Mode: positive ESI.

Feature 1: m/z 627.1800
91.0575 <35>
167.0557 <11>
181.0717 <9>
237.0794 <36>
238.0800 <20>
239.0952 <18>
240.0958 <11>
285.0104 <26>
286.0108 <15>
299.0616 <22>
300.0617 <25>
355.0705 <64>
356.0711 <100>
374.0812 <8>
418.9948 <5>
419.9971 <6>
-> Unknown. tR 737 s.

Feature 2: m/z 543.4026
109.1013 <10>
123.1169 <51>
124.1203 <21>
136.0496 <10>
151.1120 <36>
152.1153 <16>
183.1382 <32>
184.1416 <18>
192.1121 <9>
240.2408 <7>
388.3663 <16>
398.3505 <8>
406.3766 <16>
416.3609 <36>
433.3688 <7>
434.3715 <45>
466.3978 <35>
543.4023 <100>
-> C32H56NaO5+; most likely C32H56O5 as [M+Na]+. No structure assigned. This ion alone may not settle the call. tR 716 s.
Annotated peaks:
109.1013 = C8H13+
123.1169 = C9H15+
151.1120 = C10H15O+
183.1382 = C11H19O2+
543.4023 = precursor

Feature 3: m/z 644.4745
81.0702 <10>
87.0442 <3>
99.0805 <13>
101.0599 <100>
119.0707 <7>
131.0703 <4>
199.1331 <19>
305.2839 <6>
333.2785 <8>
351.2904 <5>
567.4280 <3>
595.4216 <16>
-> C35H66NO9+; most likely C35H62O9 as [M+NH4]+. No structure assigned. tR 769 s.
Annotated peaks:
81.0702 = C6H9+
99.0805 = C6H11O+
101.0599 = C5H9O2+
119.0707 = C5H11O3+
199.1331 = C11H19O3+
305.2839 = C21H37O+
333.2785 = C22H37O2+
351.2904 = C22H39O3+
595.4216 = C34H59O8+

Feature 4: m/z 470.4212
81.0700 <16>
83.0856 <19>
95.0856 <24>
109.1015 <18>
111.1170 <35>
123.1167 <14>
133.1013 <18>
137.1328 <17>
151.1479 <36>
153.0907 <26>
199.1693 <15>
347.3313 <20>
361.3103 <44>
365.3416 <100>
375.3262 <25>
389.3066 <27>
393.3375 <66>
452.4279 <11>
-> Composition C28H56NO4+; not identified further. tR 706 s.
Annotated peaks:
81.0700 = C6H9+
83.0856 = C6H11+
95.0856 = C7H11+
109.1015 = C8H13+
111.1170 = C8H15+
123.1167 = C9H15+
133.1013 = C10H13+
137.1328 = C10H17+
151.1479 = C11H19+
153.0907 = C9H13O2+
199.1693 = C12H23O2+
365.3416 = C24H45O2+
375.3262 = C25H43O2+
393.3375 = C25H45O3+

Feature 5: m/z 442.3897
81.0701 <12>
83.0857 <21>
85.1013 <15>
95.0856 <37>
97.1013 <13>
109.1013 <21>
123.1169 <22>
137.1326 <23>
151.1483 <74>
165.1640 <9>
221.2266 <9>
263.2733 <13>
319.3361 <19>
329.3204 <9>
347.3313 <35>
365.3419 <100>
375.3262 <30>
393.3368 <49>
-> Composition C26H52NO4+; not identified further. tR 706 s.
Annotated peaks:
81.0701 = C6H9+
83.0857 = C6H11+
85.1013 = C6H13+
95.0856 = C7H11+
97.1013 = C7H13+
109.1013 = C8H13+
123.1169 = C9H15+
137.1326 = C10H17+
151.1483 = C11H19+
165.1640 = C12H21+
221.2266 = C16H29+
263.2733 = C19H35+
319.3361 = C23H43+
329.3204 = C24H41+
347.3313 = C24H43O+
365.3419 = C24H45O2+
375.3262 = C25H43O2+
393.3368 = C25H45O3+

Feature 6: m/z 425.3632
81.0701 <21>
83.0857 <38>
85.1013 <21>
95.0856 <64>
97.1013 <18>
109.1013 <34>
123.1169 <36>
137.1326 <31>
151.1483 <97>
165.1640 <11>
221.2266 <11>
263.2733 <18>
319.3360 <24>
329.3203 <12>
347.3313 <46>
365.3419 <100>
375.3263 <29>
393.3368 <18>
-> C26H49O4+; most likely C26H48O4 as [M+H]+. No structure assigned. tR 706 s.
Annotated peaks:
81.0701 = C6H9+
83.0857 = C6H11+
85.1013 = C6H13+
95.0856 = C7H11+
97.1013 = C7H13+
109.1013 = C8H13+
123.1169 = C9H15+
137.1326 = C10H17+
151.1483 = C11H19+
165.1640 = C12H21+
221.2266 = C16H29+
263.2733 = C19H35+
319.3360 = C23H43+
329.3203 = C24H41+
347.3313 = C24H43O+
365.3419 = C24H45O2+
375.3263 = C25H43O2+
393.3368 = C25H45O3+

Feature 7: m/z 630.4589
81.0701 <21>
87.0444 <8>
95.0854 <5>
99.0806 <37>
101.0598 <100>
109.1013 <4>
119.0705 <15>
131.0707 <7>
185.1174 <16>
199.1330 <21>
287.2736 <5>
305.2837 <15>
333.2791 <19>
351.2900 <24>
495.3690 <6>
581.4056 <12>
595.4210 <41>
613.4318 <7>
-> C34H64NO9+; most likely C34H60O9 as [M+NH4]+. No structure assigned. tR 719 s.
Annotated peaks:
81.0701 = C6H9+
87.0444 = C4H7O2+
95.0854 = C7H11+
99.0806 = C6H11O+
101.0598 = C5H9O2+
109.1013 = C8H13+
119.0705 = C5H11O3+
131.0707 = C6H11O3+
185.1174 = C10H17O3+
199.1330 = C11H19O3+
287.2736 = C21H35+
305.2837 = C21H37O+
333.2791 = C22H37O2+
351.2900 = C22H39O3+
495.3690 = C29H51O6+
581.4056 = C33H57O8+
595.4210 = C34H59O8+
613.4318 = C34H61O9+

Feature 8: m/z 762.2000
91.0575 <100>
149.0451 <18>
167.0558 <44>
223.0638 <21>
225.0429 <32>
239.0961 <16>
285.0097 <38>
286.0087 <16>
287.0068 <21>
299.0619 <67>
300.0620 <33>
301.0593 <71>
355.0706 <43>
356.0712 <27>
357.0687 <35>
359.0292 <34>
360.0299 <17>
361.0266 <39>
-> No confident match or formula. tR 764 s.

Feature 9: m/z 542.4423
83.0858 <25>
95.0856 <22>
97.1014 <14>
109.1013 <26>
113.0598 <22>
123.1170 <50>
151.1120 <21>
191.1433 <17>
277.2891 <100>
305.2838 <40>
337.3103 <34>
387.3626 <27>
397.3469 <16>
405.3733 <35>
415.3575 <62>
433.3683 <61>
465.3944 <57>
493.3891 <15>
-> C31H60NO6+; most likely C31H56O6 as [M+NH4]+. No structure assigned. Likely class: Fatty Acyls. tR 720 s.
Annotated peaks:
83.0858 = C6H11+
95.0856 = C7H11+
97.1014 = C7H13+
109.1013 = C8H13+
113.0598 = C6H9O2+
123.1170 = C9H15+
151.1120 = C10H15O+
191.1433 = C13H19O+
277.2891 = C20H37+
305.2838 = C21H37O+
337.3103 = C22H41O2+
397.3469 = C28H45O+
405.3733 = C27H49O2+
415.3575 = C28H47O2+
433.3683 = C28H49O3+
465.3944 = C29H53O4+
493.3891 = C30H53O5+

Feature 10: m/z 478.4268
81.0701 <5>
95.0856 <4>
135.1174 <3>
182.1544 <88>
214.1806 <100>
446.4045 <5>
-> C30H56NO3+; most likely C30H55NO3 as [M+H]+. No structure assigned. tR 756 s.
Annotated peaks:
81.0701 = C6H9+
182.1544 = C11H20NO+
214.1806 = C12H24NO2+

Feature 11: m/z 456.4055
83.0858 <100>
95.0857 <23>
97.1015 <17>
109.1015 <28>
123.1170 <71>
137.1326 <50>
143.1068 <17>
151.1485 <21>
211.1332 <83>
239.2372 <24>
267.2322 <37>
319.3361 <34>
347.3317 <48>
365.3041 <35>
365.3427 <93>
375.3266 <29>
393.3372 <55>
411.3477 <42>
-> C27H54NO4+; most likely C27H50O4 as [M+NH4]+. No structure assigned. tR 708 s.
Annotated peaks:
83.0858 = C6H11+
95.0857 = C7H11+
97.1015 = C7H13+
109.1015 = C8H13+
123.1170 = C9H15+
137.1326 = C10H17+
143.1068 = C8H15O2+
151.1485 = C11H19+
211.1332 = C12H19O3+
239.2372 = C16H31O+
267.2322 = C17H31O2+
319.3361 = C23H43+
347.3317 = C24H43O+
365.3427 = C24H45O2+
375.3266 = C25H43O2+
393.3372 = C25H45O3+
411.3477 = C25H47O4+

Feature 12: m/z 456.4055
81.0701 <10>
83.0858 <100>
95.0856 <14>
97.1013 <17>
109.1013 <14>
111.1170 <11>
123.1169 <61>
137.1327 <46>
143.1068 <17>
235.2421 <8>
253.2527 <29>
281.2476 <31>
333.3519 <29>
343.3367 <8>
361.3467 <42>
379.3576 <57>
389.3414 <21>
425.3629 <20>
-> Composition C27H54NO4+; not identified further. tR 731 s.
Annotated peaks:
81.0701 = C6H9+
83.0858 = C6H11+
95.0856 = C7H11+
97.1013 = C7H13+
109.1013 = C8H13+
111.1170 = C8H15+
123.1169 = C9H15+
137.1327 = C10H17+
143.1068 = C8H15O2+
235.2421 = C17H31+
253.2527 = C17H33O+
281.2476 = C18H33O2+
333.3519 = C24H45+
343.3367 = C25H43+
361.3467 = C25H45O+
379.3576 = C25H47O2+
389.3414 = C26H45O2+
425.3629 = C26H49O4+

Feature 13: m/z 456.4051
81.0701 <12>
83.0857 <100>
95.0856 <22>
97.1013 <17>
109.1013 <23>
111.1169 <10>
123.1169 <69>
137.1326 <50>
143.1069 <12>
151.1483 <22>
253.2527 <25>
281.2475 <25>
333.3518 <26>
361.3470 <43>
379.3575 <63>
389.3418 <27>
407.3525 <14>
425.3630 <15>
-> Composition C27H54NO4+; not identified further. tR 725 s.
Annotated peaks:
81.0701 = C6H9+
83.0857 = C6H11+
95.0856 = C7H11+
97.1013 = C7H13+
109.1013 = C8H13+
111.1169 = C8H15+
123.1169 = C9H15+
137.1326 = C10H17+
143.1069 = C8H15O2+
151.1483 = C11H19+
253.2527 = C17H33O+
281.2475 = C18H33O2+
333.3518 = C24H45+
361.3470 = C25H45O+
379.3575 = C25H47O2+
389.3418 = C26H45O2+
407.3525 = C26H47O3+
425.3630 = C26H49O4+

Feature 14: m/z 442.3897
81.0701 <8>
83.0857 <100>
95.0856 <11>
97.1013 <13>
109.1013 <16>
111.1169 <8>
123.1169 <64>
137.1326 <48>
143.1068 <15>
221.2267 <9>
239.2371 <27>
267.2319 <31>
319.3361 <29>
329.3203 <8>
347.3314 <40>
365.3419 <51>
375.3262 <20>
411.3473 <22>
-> Composition C26H52NO4+; not identified further. tR 713 s.
Annotated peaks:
81.0701 = C6H9+
83.0857 = C6H11+
95.0856 = C7H11+
97.1013 = C7H13+
109.1013 = C8H13+
111.1169 = C8H15+
123.1169 = C9H15+
137.1326 = C10H17+
143.1068 = C8H15O2+
221.2267 = C16H29+
239.2371 = C16H31O+
267.2319 = C17H31O2+
319.3361 = C23H43+
329.3203 = C24H41+
347.3314 = C24H43O+
365.3419 = C24H45O2+
375.3262 = C25H43O2+
411.3473 = C25H47O4+

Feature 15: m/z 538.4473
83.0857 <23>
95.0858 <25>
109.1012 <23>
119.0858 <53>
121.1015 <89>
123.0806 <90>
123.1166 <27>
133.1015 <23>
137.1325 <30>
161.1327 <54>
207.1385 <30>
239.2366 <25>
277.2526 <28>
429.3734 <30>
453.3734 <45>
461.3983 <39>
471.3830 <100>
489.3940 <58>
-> C32H60NO5+; most likely C32H56O5 as [M+NH4]+. No structure assigned. tR 716 s.
Annotated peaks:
83.0857 = C6H11+
95.0858 = C7H11+
109.1012 = C8H13+
119.0858 = C9H11+
121.1015 = C9H13+
123.0806 = C8H11O+
123.1166 = C9H15+
133.1015 = C10H13+
137.1325 = C10H17+
161.1327 = C12H17+
207.1385 = C13H19O2+
239.2366 = C16H31O+
277.2526 = C19H33O+
429.3734 = C29H49O2+
453.3734 = C31H49O2+
461.3983 = C30H53O3+
471.3830 = C31H51O3+
489.3940 = C31H53O4+

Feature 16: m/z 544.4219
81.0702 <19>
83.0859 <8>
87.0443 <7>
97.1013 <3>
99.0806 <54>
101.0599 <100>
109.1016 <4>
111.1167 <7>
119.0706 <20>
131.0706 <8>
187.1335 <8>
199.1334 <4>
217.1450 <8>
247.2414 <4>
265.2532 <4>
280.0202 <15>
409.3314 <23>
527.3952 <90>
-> C30H58NO7+; most likely C30H54O7 as [M+NH4]+. No structure assigned. tR 758 s.
Annotated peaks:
81.0702 = C6H9+
83.0859 = C6H11+
87.0443 = C4H7O2+
99.0806 = C6H11O+
101.0599 = C5H9O2+
111.1167 = C8H15+
119.0706 = C5H11O3+
131.0706 = C6H11O3+
187.1335 = C10H19O3+
217.1450 = C11H21O4+
409.3314 = C25H45O4+
527.3952 = C30H55O7+

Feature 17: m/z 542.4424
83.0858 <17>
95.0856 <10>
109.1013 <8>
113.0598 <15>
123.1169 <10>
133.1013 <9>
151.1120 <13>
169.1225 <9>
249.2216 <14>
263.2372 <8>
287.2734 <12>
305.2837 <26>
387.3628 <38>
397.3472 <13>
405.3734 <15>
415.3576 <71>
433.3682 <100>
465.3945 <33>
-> C31H60NO6+; most likely C31H56O6 as [M+NH4]+. No structure assigned. Likely class: Fatty Acyls. tR 707 s.
Annotated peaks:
83.0858 = C6H11+
95.0856 = C7H11+
109.1013 = C8H13+
113.0598 = C6H9O2+
123.1169 = C9H15+
133.1013 = C10H13+
151.1120 = C10H15O+
169.1225 = C10H17O2+
249.2216 = C17H29O+
263.2372 = C18H31O+
287.2734 = C21H35+
305.2837 = C21H37O+
397.3472 = C28H45O+
405.3734 = C27H49O2+
415.3576 = C28H47O2+
433.3682 = C28H49O3+
465.3945 = C29H53O4+

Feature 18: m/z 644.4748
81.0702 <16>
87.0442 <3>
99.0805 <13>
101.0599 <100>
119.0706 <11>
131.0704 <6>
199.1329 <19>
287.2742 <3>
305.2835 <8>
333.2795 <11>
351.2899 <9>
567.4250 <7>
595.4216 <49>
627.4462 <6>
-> C35H66NO9+; most likely C35H62O9 as [M+NH4]+. No structure assigned. tR 756 s.
Annotated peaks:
81.0702 = C6H9+
99.0805 = C6H11O+
101.0599 = C5H9O2+
119.0706 = C5H11O3+
131.0704 = C6H11O3+
199.1329 = C11H19O3+
305.2835 = C21H37O+
333.2795 = C22H37O2+
351.2899 = C22H39O3+
567.4250 = C33H59O7+
595.4216 = C34H59O8+
627.4462 = C35H63O9+

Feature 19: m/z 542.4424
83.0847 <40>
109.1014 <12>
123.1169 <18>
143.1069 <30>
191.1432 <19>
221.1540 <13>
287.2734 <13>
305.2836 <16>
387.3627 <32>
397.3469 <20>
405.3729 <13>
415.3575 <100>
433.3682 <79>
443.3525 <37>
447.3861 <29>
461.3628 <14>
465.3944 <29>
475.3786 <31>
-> C31H60NO6+; most likely C31H56O6 as [M+NH4]+. No structure assigned. Likely class: Fatty Acyls. tR 701 s.
Annotated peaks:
83.0847 = C6H11+
109.1014 = C8H13+
123.1169 = C9H15+
143.1069 = C8H15O2+
191.1432 = C13H19O+
221.1540 = C14H21O2+
287.2734 = C21H35+
305.2836 = C21H37O+
397.3469 = C28H45O+
405.3729 = C27H49O2+
415.3575 = C28H47O2+
433.3682 = C28H49O3+
443.3525 = C29H47O3+
447.3861 = C29H51O3+
461.3628 = C29H49O4+
465.3944 = C29H53O4+
475.3786 = C30H51O4+

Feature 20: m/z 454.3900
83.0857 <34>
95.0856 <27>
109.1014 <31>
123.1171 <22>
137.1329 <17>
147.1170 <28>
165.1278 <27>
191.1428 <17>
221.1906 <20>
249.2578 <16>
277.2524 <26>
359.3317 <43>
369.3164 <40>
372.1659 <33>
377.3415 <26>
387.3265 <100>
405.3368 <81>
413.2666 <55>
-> C27H52NO4+; most likely C27H48O4 as [M+NH4]+. No structure assigned. tR 711 s.
Annotated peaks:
83.0857 = C6H11+
95.0856 = C7H11+
109.1014 = C8H13+
123.1171 = C9H15+
137.1329 = C10H17+
147.1170 = C11H15+
165.1278 = C11H17O+
191.1428 = C13H19O+
221.1906 = C15H25O+
249.2578 = C18H33+
277.2524 = C19H33O+
359.3317 = C25H43O+
369.3164 = C26H41O+
377.3415 = C25H45O2+
387.3265 = C26H43O2+
405.3368 = C26H45O3+

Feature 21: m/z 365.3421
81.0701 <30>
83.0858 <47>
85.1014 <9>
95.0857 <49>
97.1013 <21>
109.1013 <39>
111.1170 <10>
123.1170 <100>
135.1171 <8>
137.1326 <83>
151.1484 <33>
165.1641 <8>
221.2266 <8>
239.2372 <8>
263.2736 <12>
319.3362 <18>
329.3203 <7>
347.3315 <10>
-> Composition C24H45O2+; not identified further. tR 708 s.
Annotated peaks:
81.0701 = C6H9+
83.0858 = C6H11+
85.1014 = C6H13+
95.0857 = C7H11+
97.1013 = C7H13+
109.1013 = C8H13+
111.1170 = C8H15+
123.1170 = C9H15+
135.1171 = C10H15+
137.1326 = C10H17+
151.1484 = C11H19+
165.1641 = C12H21+
221.2266 = C16H29+
239.2372 = C16H31O+
263.2736 = C19H35+
319.3362 = C23H43+
329.3203 = C24H41+
347.3315 = C24H43O+

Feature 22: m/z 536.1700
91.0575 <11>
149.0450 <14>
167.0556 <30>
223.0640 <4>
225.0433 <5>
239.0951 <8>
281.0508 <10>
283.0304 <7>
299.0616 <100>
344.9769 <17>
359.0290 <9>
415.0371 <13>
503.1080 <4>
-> Not annotated. tR 724 s.

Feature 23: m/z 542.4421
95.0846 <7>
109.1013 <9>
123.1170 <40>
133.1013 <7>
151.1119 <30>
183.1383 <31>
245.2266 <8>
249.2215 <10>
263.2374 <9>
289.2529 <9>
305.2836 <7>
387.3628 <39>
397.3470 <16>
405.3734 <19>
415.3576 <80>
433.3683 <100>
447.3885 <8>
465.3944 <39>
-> C31H60NO6+; most likely C31H56O6 as [M+NH4]+. No structure assigned. Likely class: Fatty Acyls. tR 713 s.
Annotated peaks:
109.1013 = C8H13+
123.1170 = C9H15+
133.1013 = C10H13+
151.1119 = C10H15O+
183.1383 = C11H19O2+
245.2266 = C18H29+
249.2215 = C17H29O+
263.2374 = C18H31O+
289.2529 = C20H33O+
305.2836 = C21H37O+
397.3470 = C28H45O+
405.3734 = C27H49O2+
415.3576 = C28H47O2+
433.3683 = C28H49O3+
465.3944 = C29H53O4+

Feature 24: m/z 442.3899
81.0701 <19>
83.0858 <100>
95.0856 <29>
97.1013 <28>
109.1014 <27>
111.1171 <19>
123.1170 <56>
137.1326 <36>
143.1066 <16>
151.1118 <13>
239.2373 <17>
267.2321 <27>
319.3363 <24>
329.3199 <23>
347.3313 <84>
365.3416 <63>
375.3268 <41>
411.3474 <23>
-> Composition C26H52NO4+; not identified further. tR 720 s.
Annotated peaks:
81.0701 = C6H9+
83.0858 = C6H11+
95.0856 = C7H11+
97.1013 = C7H13+
109.1014 = C8H13+
111.1171 = C8H15+
123.1170 = C9H15+
137.1326 = C10H17+
143.1066 = C8H15O2+
151.1118 = C10H15O+
239.2373 = C16H31O+
267.2321 = C17H31O2+
319.3363 = C23H43+
329.3199 = C24H41+
347.3313 = C24H43O+
365.3416 = C24H45O2+
375.3268 = C25H43O2+
411.3474 = C25H47O4+

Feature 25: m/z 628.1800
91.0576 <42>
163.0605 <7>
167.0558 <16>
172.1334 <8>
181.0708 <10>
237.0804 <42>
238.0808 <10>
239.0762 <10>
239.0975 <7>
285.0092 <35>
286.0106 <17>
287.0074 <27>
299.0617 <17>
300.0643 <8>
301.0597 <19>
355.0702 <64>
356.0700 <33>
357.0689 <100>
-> No confident match or formula. tR 738 s.

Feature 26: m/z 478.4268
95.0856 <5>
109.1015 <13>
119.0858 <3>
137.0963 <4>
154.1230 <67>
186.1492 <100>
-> Composition C30H56NO3+; not identified further. tR 761 s.
Annotated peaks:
95.0856 = C7H11+
109.1015 = C8H13+
137.0963 = C9H13O+
154.1230 = C9H16NO+
186.1492 = C10H20NO2+

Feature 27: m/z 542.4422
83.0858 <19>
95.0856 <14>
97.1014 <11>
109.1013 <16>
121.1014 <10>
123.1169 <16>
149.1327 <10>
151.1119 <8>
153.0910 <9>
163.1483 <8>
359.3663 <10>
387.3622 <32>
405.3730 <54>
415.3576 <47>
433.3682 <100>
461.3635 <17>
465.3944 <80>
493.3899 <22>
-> C31H60NO6+; most likely C31H56O6 as [M+NH4]+. No structure assigned. Likely class: Fatty Acyls. tR 735 s.
Annotated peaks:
83.0858 = C6H11+
95.0856 = C7H11+
97.1014 = C7H13+
109.1013 = C8H13+
121.1014 = C9H13+
123.1169 = C9H15+
149.1327 = C11H17+
151.1119 = C10H15O+
153.0910 = C9H13O2+
163.1483 = C12H19+
359.3663 = C26H47+
405.3730 = C27H49O2+
415.3576 = C28H47O2+
433.3682 = C28H49O3+
461.3635 = C29H49O4+
465.3944 = C29H53O4+
493.3899 = C30H53O5+

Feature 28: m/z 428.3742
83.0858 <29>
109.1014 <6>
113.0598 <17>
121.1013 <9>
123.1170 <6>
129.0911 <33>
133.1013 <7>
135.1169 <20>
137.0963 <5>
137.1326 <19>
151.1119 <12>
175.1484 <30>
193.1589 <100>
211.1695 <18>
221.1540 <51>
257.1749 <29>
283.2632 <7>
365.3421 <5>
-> Composition C25H50NO4+; not identified further. tR 704 s.
Annotated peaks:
83.0858 = C6H11+
109.1014 = C8H13+
113.0598 = C6H9O2+
121.1013 = C9H13+
123.1170 = C9H15+
129.0911 = C7H13O2+
133.1013 = C10H13+
135.1169 = C10H15+
137.0963 = C9H13O+
137.1326 = C10H17+
151.1119 = C10H15O+
175.1484 = C13H19+
193.1589 = C13H21O+
211.1695 = C13H23O2+
221.1540 = C14H21O2+
257.1749 = C14H25O4+
283.2632 = C18H35O2+
365.3421 = C24H45O2+

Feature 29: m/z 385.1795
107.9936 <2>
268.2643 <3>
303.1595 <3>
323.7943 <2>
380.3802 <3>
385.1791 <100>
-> No annotation. tR 760 s.

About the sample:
Source given for the study: environmental samples
Acquired on: Q Exactive
Extract: solid-phase extraction (PPL)
Material: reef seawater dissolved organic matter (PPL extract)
Setting: coral reef, Moorea
Study: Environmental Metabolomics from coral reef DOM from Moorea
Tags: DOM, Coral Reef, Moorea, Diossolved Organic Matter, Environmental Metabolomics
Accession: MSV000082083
